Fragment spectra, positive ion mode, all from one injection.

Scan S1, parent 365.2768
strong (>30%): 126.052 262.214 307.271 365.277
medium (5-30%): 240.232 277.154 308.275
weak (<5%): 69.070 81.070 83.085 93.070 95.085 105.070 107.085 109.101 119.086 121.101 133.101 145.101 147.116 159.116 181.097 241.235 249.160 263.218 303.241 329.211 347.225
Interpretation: Lauramidopropyl betaine, CCCCCCCCCCCC(=O)NCCC[N+](C)(C)CC(=O)[O-] or a close isomer (C19H38N2O3, [M+Na]+). It comes off at 5.1 min.
Chance of each structure for C19H38N2O3 [M+Na]+: Lauramidopropyl betaine, CCCCCCCCCCCC(=O)NCCC[N+](C)(C)CC(=O)[O-]: 91%; none of these: 9%
Peak assignments: m/z 81.070 C6H9+; m/z 95.085 C7H11+; m/z 126.052 C4H9NNaO2+; m/z 240.232 C15H30NO+; m/z 262.214 C15H29NNaO+; m/z 307.271 C17H36N2NaO+ (loss of C2H2O2); m/z 365.277 C19H38N2NaO3+ (precursor)

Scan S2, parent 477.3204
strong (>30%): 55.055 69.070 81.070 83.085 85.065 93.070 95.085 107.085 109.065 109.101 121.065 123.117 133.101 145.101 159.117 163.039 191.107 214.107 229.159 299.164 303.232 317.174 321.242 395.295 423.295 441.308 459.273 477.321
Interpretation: Ion formula C28H45O6+; adduct and structure open. It comes off at 5.2 min.
Peak assignments: m/z 55.055 C4H7+; m/z 69.070 C5H9+; m/z 81.070 C6H9+; m/z 83.085 C6H11+; m/z 85.065 C5H9O+; m/z 93.070 C7H9+; m/z 95.085 C7H11+; m/z 107.085 C8H11+; m/z 109.065 C7H9O+; m/z 109.101 C8H13+; m/z 121.065 C8H9O+; m/z 123.117 C9H15+; m/z 133.101 C10H13+; m/z 145.101 C11H13+; m/z 159.117 C12H15+; m/z 163.039 C9H7O3+; m/z 191.107 C12H15O2+; m/z 229.159 C16H21O+; m/z 303.232 C20H31O2+; m/z 317.174 C19H25O4+; m/z 321.242 C20H33O3+; m/z 395.295 C27H39O2+ (loss of CH6O4); m/z 477.321 C28H45O6+ (precursor)

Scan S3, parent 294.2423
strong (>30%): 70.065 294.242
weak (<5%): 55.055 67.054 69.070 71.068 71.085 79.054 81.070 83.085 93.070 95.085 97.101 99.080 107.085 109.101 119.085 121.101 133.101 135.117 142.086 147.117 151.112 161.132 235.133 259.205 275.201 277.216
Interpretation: Ion formula C18H32NO2+; adduct and structure open. It comes off at 5.2 min.
Peak assignments: m/z 67.054 C5H7+; m/z 69.070 C5H9+; m/z 81.070 C6H9+; m/z 95.085 C7H11+; m/z 277.216 C18H29O2+ (loss of NH3); m/z 294.242 C18H32NO2+ (precursor)

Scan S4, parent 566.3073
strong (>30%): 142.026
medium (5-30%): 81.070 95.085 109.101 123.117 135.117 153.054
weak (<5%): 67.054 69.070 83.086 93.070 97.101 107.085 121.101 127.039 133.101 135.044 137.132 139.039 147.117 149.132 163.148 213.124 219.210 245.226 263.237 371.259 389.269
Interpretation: Ion formula C26H49NO10P+; adduct and structure open. It comes off at 5.2 min.
Peak assignments: m/z 67.054 C5H7+; m/z 81.070 C6H9+; m/z 95.085 C7H11+; m/z 109.101 C8H13+; m/z 123.117 C9H15+; m/z 135.117 C10H15+; m/z 142.026 C2H9NO4P+; m/z 153.054 C8H9O3+; m/z 263.237 C18H31O+

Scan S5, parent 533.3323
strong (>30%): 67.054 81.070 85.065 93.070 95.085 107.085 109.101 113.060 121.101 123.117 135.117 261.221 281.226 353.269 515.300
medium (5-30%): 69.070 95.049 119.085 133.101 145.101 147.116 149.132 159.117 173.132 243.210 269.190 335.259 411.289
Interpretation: Likely formula C27H48O10 ([M+H]+, ion C27H49O10+). It comes off at 5.2 min.
Peak assignments: m/z 67.054 C5H7+; m/z 69.070 C5H9+; m/z 81.070 C6H9+; m/z 85.065 C5H9O+; m/z 93.070 C7H9+; m/z 95.049 C6H7O+; m/z 95.085 C7H11+; m/z 107.085 C8H11+; m/z 109.101 C8H13+; m/z 113.060 C6H9O2+; m/z 119.085 C9H11+; m/z 123.117 C9H15+; m/z 133.101 C10H13+; m/z 135.117 C10H15+; m/z 145.101 C11H13+; m/z 147.116 C11H15+; m/z 149.132 C11H17+; m/z 159.117 C12H15+; m/z 173.132 C13H17+; m/z 243.210 C18H27+; m/z 261.221 C18H29O+; m/z 269.190 C19H25O+; m/z 281.226 C21H29+; m/z 353.269 C21H37O4+

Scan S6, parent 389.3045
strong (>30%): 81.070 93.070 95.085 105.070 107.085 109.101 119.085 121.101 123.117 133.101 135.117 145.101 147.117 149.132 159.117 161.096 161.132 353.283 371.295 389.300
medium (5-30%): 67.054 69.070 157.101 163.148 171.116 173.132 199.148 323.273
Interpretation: Ion formula C25H41O3+; adduct and structure open. It comes off at 5.2 min.
Peak assignments: m/z 67.054 C5H7+; m/z 69.070 C5H9+; m/z 81.070 C6H9+; m/z 93.070 C7H9+; m/z 95.085 C7H11+; m/z 105.070 C8H9+; m/z 107.085 C8H11+; m/z 109.101 C8H13+; m/z 119.085 C9H11+; m/z 123.117 C9H15+; m/z 133.101 C10H13+; m/z 135.117 C10H15+; m/z 145.101 C11H13+; m/z 147.117 C11H15+; m/z 149.132 C11H17+; m/z 157.101 C12H13+; m/z 159.117 C12H15+; m/z 161.096 C11H13O+; m/z 161.132 C12H17+; m/z 163.148 C12H19+; m/z 171.116 C13H15+; m/z 173.132 C13H17+; m/z 199.148 C15H19+; m/z 323.273 C24H35+ (loss of CH6O3); m/z 353.283 C25H37O+ (loss of 2 H2O); m/z 371.295 C25H39O2+ (loss of H2O)

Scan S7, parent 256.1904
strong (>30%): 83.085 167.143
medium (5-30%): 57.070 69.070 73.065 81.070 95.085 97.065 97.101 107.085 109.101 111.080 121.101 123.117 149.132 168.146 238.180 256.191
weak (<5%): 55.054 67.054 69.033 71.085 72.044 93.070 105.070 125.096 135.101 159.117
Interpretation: Ion formula C14H26NO3+; adduct and structure open. It comes off at 5.3 min.
Peak assignments: m/z 55.054 C4H7+; m/z 57.070 C4H9+; m/z 69.033 C4H5O+; m/z 69.070 C5H9+; m/z 73.065 C4H9O+; m/z 81.070 C6H9+; m/z 83.085 C6H11+; m/z 95.085 C7H11+; m/z 97.065 C6H9O+; m/z 97.101 C7H13+; m/z 107.085 C8H11+; m/z 109.101 C8H13+; m/z 111.080 C7H11O+; m/z 123.117 C9H15+; m/z 149.132 C11H17+; m/z 167.143 C11H19O+ (loss of C3H7NO2); m/z 238.180 C14H24NO2+ (loss of H2O); m/z 256.191 C14H26NO3+ (precursor)

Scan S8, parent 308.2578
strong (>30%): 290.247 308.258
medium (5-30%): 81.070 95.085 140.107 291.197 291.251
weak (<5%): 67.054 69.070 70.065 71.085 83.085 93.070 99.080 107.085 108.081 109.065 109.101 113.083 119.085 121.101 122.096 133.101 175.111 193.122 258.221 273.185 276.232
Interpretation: Likely formula C19H33NO2 ([M+H]+, ion C19H34NO2+). It comes off at 5.3 min.
Chance of each structure for C19H33NO2 [M+H]+: Pumiliotoxin A, CCC(O)C(C)=CCC(C)C=C1CN2CCCC2C(C)(O)C1: 12%; CCC=C(C)C(O)CC(C)C=C1CN2CCCC2C(C)(O)C1: 4%; none of these: 84%
Peak assignments: m/z 67.054 C5H7+; m/z 81.070 C6H9+; m/z 95.085 C7H11+; m/z 140.107 C8H14NO+; m/z 193.122 C12H17O2+; m/z 290.247 C19H32NO+ (loss of H2O); m/z 308.258 C19H34NO2+ (precursor)

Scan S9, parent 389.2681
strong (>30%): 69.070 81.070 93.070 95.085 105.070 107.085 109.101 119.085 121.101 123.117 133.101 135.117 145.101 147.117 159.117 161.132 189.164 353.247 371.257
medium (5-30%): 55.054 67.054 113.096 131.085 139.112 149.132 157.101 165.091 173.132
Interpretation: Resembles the [M+H]+ spectrum of Bufalin (CC12CCC(O)CC1CCC1C2CCC2(C)C(c3ccc(=O)oc3)CCC12O, m/z 387.2530); the precursor differs by +H2. That gives C24H36O4 ([M+H]+). Most simply two more hydrogens (a reduced form), position undetermined. Treat the relationship as a lead only. It comes off at 5.3 min.
Peak assignments: m/z 67.054 C5H7+; m/z 69.070 C5H9+; m/z 81.070 C6H9+; m/z 93.070 C7H9+; m/z 95.085 C7H11+; m/z 105.070 C8H9+; m/z 107.085 C8H11+; m/z 109.101 C8H13+; m/z 119.085 C9H11+; m/z 123.117 C9H15+; m/z 131.085 C10H11+; m/z 133.101 C10H13+; m/z 135.117 C10H15+; m/z 145.101 C11H13+; m/z 147.117 C11H15+; m/z 149.132 C11H17+; m/z 157.101 C12H13+; m/z 159.117 C12H15+; m/z 161.132 C12H17+; m/z 173.132 C13H17+; m/z 189.164 C14H21+; m/z 353.247 C24H33O2+ (loss of 2 H2O); m/z 371.257 C24H35O3+ (loss of H2O)

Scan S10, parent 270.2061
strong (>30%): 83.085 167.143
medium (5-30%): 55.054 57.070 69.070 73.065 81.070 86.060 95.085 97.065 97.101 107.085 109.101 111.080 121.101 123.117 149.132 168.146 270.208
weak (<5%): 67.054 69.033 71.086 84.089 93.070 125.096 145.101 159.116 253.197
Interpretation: Ion formula C15H28NO3+; adduct and structure open. It comes off at 5.4 min.
Peak assignments: m/z 55.054 C4H7+; m/z 57.070 C4H9+; m/z 69.070 C5H9+; m/z 73.065 C4H9O+; m/z 81.070 C6H9+; m/z 83.085 C6H11+; m/z 86.060 C4H8NO+; m/z 93.070 C7H9+; m/z 95.085 C7H11+; m/z 97.065 C6H9O+; m/z 97.101 C7H13+; m/z 107.085 C8H11+; m/z 109.101 C8H13+; m/z 111.080 C7H11O+; m/z 123.117 C9H15+; m/z 149.132 C11H17+; m/z 167.143 C11H19O+; m/z 270.208 C15H28NO3+ (precursor)

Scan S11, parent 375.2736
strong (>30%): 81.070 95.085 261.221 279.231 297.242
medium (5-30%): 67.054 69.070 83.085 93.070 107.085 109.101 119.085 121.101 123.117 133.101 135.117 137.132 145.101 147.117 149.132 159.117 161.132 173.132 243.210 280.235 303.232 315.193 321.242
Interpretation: Likely formula C20H38O6 ([M+H]+, ion C20H39O6+). It comes off at 5.4 min.
Peak assignments: m/z 67.054 C5H7+; m/z 69.070 C5H9+; m/z 81.070 C6H9+; m/z 83.085 C6H11+; m/z 93.070 C7H9+; m/z 95.085 C7H11+; m/z 107.085 C8H11+; m/z 109.101 C8H13+; m/z 119.085 C9H11+; m/z 123.117 C9H15+; m/z 133.101 C10H13+; m/z 135.117 C10H15+; m/z 137.132 C10H17+; m/z 145.101 C11H13+; m/z 147.117 C11H15+; m/z 149.132 C11H17+; m/z 159.117 C12H15+; m/z 161.132 C12H17+; m/z 173.132 C13H17+; m/z 243.210 C18H27+; m/z 261.221 C18H29O+; m/z 279.231 C18H31O2+ (loss of C2H8O4); m/z 297.242 C18H33O3+ (loss of C2H6O3); m/z 303.232 C20H31O2+ (loss of H8O4); m/z 321.242 C20H33O3+ (loss of 3 H2O)

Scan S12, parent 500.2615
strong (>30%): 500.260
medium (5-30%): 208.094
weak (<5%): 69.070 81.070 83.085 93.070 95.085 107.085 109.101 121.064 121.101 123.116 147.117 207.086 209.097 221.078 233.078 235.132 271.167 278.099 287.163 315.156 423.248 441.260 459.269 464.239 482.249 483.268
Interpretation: Likely formula C26H39NO7 ([M+Na]+, ion C26H39NNaO7+). It comes off at 5.4 min.
Peak assignments: m/z 69.070 C5H9+; m/z 81.070 C6H9+; m/z 83.085 C6H11+; m/z 93.070 C7H9+; m/z 95.085 C7H11+; m/z 107.085 C8H11+; m/z 109.101 C8H13+; m/z 121.064 C8H9O+; m/z 123.116 C9H15+; m/z 147.117 C11H15+; m/z 207.086 C8H15O6+; m/z 208.094 C9H15NNaO3+; m/z 221.078 C10H14NaO4+; m/z 233.078 C11H14NaO4+; m/z 235.132 C14H19O3+; m/z 271.167 C16H24NaO2+; m/z 278.099 C12H17NNaO5+; m/z 315.156 C17H24NaO4+; m/z 441.260 C25H38NaO5+ (loss of CHNO2); m/z 500.260 C26H39NNaO7+ (precursor)

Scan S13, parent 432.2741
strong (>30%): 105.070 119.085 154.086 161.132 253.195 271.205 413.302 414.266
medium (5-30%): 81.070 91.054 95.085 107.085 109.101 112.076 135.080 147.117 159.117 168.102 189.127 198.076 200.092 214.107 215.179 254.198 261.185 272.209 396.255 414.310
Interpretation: Likely formula C25H37NO5 ([M+H]+, ion C25H38NO5+). It comes off at 5.5 min.
Peak assignments: m/z 81.070 C6H9+; m/z 91.054 C7H7+; m/z 95.085 C7H11+; m/z 105.070 C8H9+; m/z 107.085 C8H11+; m/z 109.101 C8H13+; m/z 112.076 C6H10NO+; m/z 119.085 C9H11+; m/z 135.080 C9H11O+; m/z 147.117 C11H15+; m/z 154.086 C8H12NO2+; m/z 159.117 C12H15+; m/z 161.132 C12H17+; m/z 168.102 C9H14NO2+; m/z 189.127 C13H17O+; m/z 198.076 C9H12NO4+; m/z 200.092 C9H14NO4+; m/z 214.107 C10H16NO4+; m/z 215.179 C16H23+; m/z 253.195 C19H25+; m/z 261.185 C17H25O2+; m/z 271.205 C19H27O+

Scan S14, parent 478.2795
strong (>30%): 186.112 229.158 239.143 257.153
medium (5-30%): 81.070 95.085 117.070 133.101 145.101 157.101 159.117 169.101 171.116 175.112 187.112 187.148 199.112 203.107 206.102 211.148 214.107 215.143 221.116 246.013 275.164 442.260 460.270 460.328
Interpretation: Ion formula C26H40NO7+; adduct and structure open. It comes off at 5.5 min.
Chance of each structure for C26H39NO7 [M+H]+: CC(=CC(C)C(=O)CCCC1CC(=O)NC(=O)C1)C1OC(=O)C=CCCCCC(O)C(O)C1C (in silico): 5%; CC(=CC(C)C(=O)CCCC1CC(=O)NC(=O)C1)C(O)C(C)C(O)CC=CCCC=CC(=O)O: 4%; CC(=CC(C)CCC=CCCC=CC(=O)O)C(O)C(C)C(=O)CC(O)CC1CC(=O)NC(=O)C1: 4%; none of these: 87%
Peak assignments: m/z 81.070 C6H9+; m/z 95.085 C7H11+; m/z 117.070 C9H9+; m/z 133.101 C10H13+; m/z 145.101 C11H13+; m/z 157.101 C12H13+; m/z 159.117 C12H15+; m/z 169.101 C13H13+; m/z 171.116 C13H15+; m/z 175.112 C12H15O+; m/z 186.112 C9H16NO3+; m/z 187.112 C13H15O+; m/z 187.148 C14H19+; m/z 199.112 C14H15O+; m/z 203.107 C13H15O2+; m/z 206.102 C8H16NO5+; m/z 211.148 C16H19+; m/z 214.107 C10H16NO4+; m/z 215.143 C15H19O+; m/z 221.116 C13H17O3+; m/z 229.158 C16H21O+; m/z 239.143 C17H19O+; m/z 257.153 C17H21O2+; m/z 275.164 C17H23O3+; m/z 460.270 C26H38NO6+ (loss of H2O)

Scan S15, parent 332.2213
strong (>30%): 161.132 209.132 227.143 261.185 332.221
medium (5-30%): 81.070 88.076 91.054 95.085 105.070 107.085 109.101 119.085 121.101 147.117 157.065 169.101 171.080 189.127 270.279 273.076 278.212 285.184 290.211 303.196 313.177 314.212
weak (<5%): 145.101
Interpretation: Ion formula C20H30NO3+; adduct and structure open. It comes off at 5.5 min.
Peak assignments: m/z 81.070 C6H9+; m/z 88.076 C4H10NO+; m/z 91.054 C7H7+; m/z 95.085 C7H11+; m/z 105.070 C8H9+; m/z 107.085 C8H11+; m/z 109.101 C8H13+; m/z 119.085 C9H11+; m/z 145.101 C11H13+; m/z 147.117 C11H15+; m/z 157.065 C11H9O+; m/z 161.132 C12H17+; m/z 169.101 C13H13+; m/z 171.080 C12H11O+; m/z 189.127 C13H17O+; m/z 227.143 C16H19O+; m/z 261.185 C17H25O2+ (loss of C3H5NO); m/z 278.212 C17H28NO2+ (loss of C3H2O); m/z 285.184 C19H25O2+ (loss of CH5NO); m/z 290.211 C18H28NO2+ (loss of C2H2O); m/z 303.196 C19H27O3+ (loss of CH3N); m/z 314.212 C20H28NO2+ (loss of H2O); m/z 332.221 C20H30NO3+ (precursor)

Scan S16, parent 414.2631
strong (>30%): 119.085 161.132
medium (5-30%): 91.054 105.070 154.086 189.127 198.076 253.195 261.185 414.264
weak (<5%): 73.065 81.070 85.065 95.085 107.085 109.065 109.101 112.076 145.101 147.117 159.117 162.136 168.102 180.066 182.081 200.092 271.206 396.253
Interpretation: Ion formula probably C25H36NO4+. May be an in-source fragment of S13. It comes off at 5.5 min.
Peak assignments: m/z 91.054 C7H7+; m/z 105.070 C8H9+; m/z 112.076 C6H10NO+; m/z 119.085 C9H11+; m/z 147.117 C11H15+; m/z 154.086 C8H12NO2+; m/z 161.132 C12H17+; m/z 189.127 C13H17O+; m/z 198.076 C9H12NO4+; m/z 253.195 C19H25+; m/z 261.185 C17H25O2+; m/z 271.206 C19H27O+; m/z 414.264 C25H36NO4+ (precursor)

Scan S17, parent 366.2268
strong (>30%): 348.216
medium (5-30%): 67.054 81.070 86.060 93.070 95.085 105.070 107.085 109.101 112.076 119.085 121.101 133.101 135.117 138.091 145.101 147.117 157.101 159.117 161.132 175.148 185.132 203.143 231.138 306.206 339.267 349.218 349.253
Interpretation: Ion formula C20H32NO5+; adduct and structure open. It comes off at 5.5 min.
Peak assignments: m/z 67.054 C5H7+; m/z 81.070 C6H9+; m/z 86.060 C4H8NO+; m/z 93.070 C7H9+; m/z 95.085 C7H11+; m/z 105.070 C8H9+; m/z 107.085 C8H11+; m/z 109.101 C8H13+; m/z 112.076 C6H10NO+; m/z 119.085 C9H11+; m/z 133.101 C10H13+; m/z 135.117 C10H15+; m/z 138.091 C8H12NO+; m/z 145.101 C11H13+; m/z 147.117 C11H15+; m/z 157.101 C12H13+; m/z 159.117 C12H15+; m/z 161.132 C12H17+; m/z 175.148 C13H19+; m/z 185.132 C14H17+; m/z 203.143 C14H19O+; m/z 231.138 C15H19O2+; m/z 306.206 C18H28NO3+ (loss of C2H4O2); m/z 348.216 C20H30NO4+ (loss of H2O)

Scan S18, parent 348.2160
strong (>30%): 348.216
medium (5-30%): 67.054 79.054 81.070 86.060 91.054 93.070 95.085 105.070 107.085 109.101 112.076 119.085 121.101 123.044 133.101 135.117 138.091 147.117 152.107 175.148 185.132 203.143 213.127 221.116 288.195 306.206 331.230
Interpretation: Ion formula probably C20H30NO4+. May be an in-source fragment of S17. It comes off at 5.5 min.
Peak assignments: m/z 67.054 C5H7+; m/z 79.054 C6H7+; m/z 81.070 C6H9+; m/z 86.060 C4H8NO+; m/z 91.054 C7H7+; m/z 93.070 C7H9+; m/z 95.085 C7H11+; m/z 105.070 C8H9+; m/z 107.085 C8H11+; m/z 109.101 C8H13+; m/z 112.076 C6H10NO+; m/z 119.085 C9H11+; m/z 123.044 C7H7O2+; m/z 133.101 C10H13+; m/z 135.117 C10H15+; m/z 138.091 C8H12NO+; m/z 147.117 C11H15+; m/z 152.107 C9H14NO+; m/z 175.148 C13H19+; m/z 185.132 C14H17+; m/z 203.143 C14H19O+; m/z 213.127 C15H17O+; m/z 221.116 C13H17O3+; m/z 288.195 C18H26NO2+ (loss of C2H4O2); m/z 306.206 C18H28NO3+ (loss of C2H2O); m/z 348.216 C20H30NO4+ (precursor)

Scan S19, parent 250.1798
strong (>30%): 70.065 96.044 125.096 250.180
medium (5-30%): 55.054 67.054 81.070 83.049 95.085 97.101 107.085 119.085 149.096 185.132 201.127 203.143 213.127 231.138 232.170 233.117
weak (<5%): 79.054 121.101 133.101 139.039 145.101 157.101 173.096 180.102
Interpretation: Likely formula C15H23NO2 ([M+H]+, ion C15H24NO2+). Likely class: Organooxygen compounds. It comes off at 5.6 min.
Chance of each structure for C15H23NO2 [M+H]+: 1-(2,3-dihydro-1H-pyrrol-1-yl)-2-methyldec-8-ene-1,3-dione, CC=CCCCCC(=O)C(C)C(=O)N1C=CCC1: 51%; none of these: 49%
Peak assignments: m/z 55.054 C4H7+; m/z 67.054 C5H7+; m/z 70.065 C4H8N+; m/z 81.070 C6H9+; m/z 83.049 C5H7O+; m/z 95.085 C7H11+; m/z 96.044 C5H6NO+; m/z 97.101 C7H13+; m/z 107.085 C8H11+; m/z 119.085 C9H11+; m/z 125.096 C8H13O+; m/z 133.101 C10H13+; m/z 145.101 C11H13+; m/z 149.096 C10H13O+; m/z 157.101 C12H13+ (loss of C3H11NO2); m/z 180.102 C10H14NO2+ (loss of C5H10); m/z 185.132 C14H17+ (loss of CH7NO2); m/z 201.127 C14H17O+ (loss of CH7NO); m/z 203.143 C14H19O+ (loss of CH5NO); m/z 232.170 C15H22NO+ (loss of H2O); m/z 250.180 C15H24NO2+ (precursor)

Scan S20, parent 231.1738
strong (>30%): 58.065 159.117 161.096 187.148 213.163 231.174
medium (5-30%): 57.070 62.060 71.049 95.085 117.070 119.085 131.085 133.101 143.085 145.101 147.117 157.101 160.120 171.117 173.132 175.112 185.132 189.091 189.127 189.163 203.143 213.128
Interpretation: Ion formula C16H23O+; adduct and structure open. It comes off at 5.6 min.
Peak assignments: m/z 57.070 C4H9+; m/z 71.049 C4H7O+; m/z 95.085 C7H11+; m/z 117.070 C9H9+; m/z 119.085 C9H11+; m/z 131.085 C10H11+; m/z 133.101 C10H13+ (loss of C6H10O); m/z 143.085 C11H11+ (loss of C5H12O); m/z 145.101 C11H13+ (loss of C5H10O); m/z 147.117 C11H15+ (loss of C5H8O); m/z 157.101 C12H13+ (loss of C4H10O); m/z 159.117 C12H15+ (loss of C4H8O); m/z 161.096 C11H13O+ (loss of C5H10); m/z 171.117 C13H15+ (loss of C3H8O); m/z 173.132 C13H17+ (loss of C3H6O); m/z 175.112 C12H15O+ (loss of C4H8); m/z 185.132 C14H17+ (loss of C2H6O); m/z 187.148 C14H19+ (loss of C2H4O); m/z 189.127 C13H17O+ (loss of C3H6); m/z 189.163 C14H21+ (loss of C2H2O); m/z 203.143 C14H19O+ (loss of C2H4); m/z 213.163 C16H21+ (loss of H2O); m/z 231.174 C16H23O+ (precursor)

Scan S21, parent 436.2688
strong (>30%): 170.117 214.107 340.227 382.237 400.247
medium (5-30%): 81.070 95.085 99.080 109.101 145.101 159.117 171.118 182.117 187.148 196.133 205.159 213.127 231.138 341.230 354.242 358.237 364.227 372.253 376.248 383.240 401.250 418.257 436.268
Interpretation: Likely formula C24H37NO6 ([M+H]+, ion C24H38NO6+). It comes off at 5.6 min.
Peak assignments: m/z 81.070 C6H9+; m/z 95.085 C7H11+; m/z 99.080 C6H11O+; m/z 109.101 C8H13+; m/z 145.101 C11H13+; m/z 159.117 C12H15+; m/z 170.117 C9H16NO2+; m/z 182.117 C10H16NO2+; m/z 187.148 C14H19+; m/z 196.133 C11H18NO2+; m/z 205.159 C14H21O+; m/z 213.127 C15H17O+; m/z 214.107 C10H16NO4+; m/z 231.138 C15H19O2+; m/z 340.227 C22H30NO2+ (loss of C2H8O4); m/z 354.242 C23H32NO2+ (loss of CH6O4); m/z 358.237 C22H32NO3+ (loss of C2H6O3); m/z 364.227 C24H30NO2+ (loss of H8O4); m/z 372.253 C23H34NO3+ (loss of CH2O2 + H2O); m/z 376.248 C22H34NO4+ (loss of C2H4O2); m/z 382.237 C24H32NO3+ (loss of 3 H2O); m/z 400.247 C24H34NO4+ (loss of 2 H2O); m/z 418.257 C24H36NO5+ (loss of H2O); m/z 436.268 C24H38NO6+ (precursor)

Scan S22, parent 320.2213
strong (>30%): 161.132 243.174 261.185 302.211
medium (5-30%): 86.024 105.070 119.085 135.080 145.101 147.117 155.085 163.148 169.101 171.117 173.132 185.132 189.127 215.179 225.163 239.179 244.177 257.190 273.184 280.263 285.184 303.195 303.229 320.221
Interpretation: Ion formula C19H30NO3+; adduct and structure open. It comes off at 5.7 min.
Peak assignments: m/z 86.024 C3H4NO2+; m/z 105.070 C8H9+; m/z 119.085 C9H11+; m/z 135.080 C9H11O+; m/z 145.101 C11H13+; m/z 147.117 C11H15+; m/z 155.085 C12H11+; m/z 161.132 C12H17+; m/z 163.148 C12H19+; m/z 169.101 C13H13+; m/z 171.117 C13H15+; m/z 173.132 C13H17+; m/z 185.132 C14H17+; m/z 189.127 C13H17O+; m/z 215.179 C16H23+; m/z 225.163 C17H21+ (loss of C2H9NO3); m/z 239.179 C18H23+ (loss of CH7NO3); m/z 243.174 C17H23O+ (loss of C2H7NO2); m/z 257.190 C18H25O+ (loss of CH5NO2); m/z 261.185 C17H25O2+ (loss of C2H5NO); m/z 273.184 C18H25O2+ (loss of CH5NO); m/z 285.184 C19H25O2+ (loss of H2O + NH3); m/z 302.211 C19H28NO2+ (loss of H2O); m/z 303.195 C19H27O3+ (loss of NH3); m/z 320.221 C19H30NO3+ (precursor)

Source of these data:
Sample origin: Alternaria
MS platform: Q Exactive
Run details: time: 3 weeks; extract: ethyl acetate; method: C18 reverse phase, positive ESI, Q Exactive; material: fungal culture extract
Project: Chemical and Genetic Fungal Diversity
Keywords: LCMS, ALTERNARIA
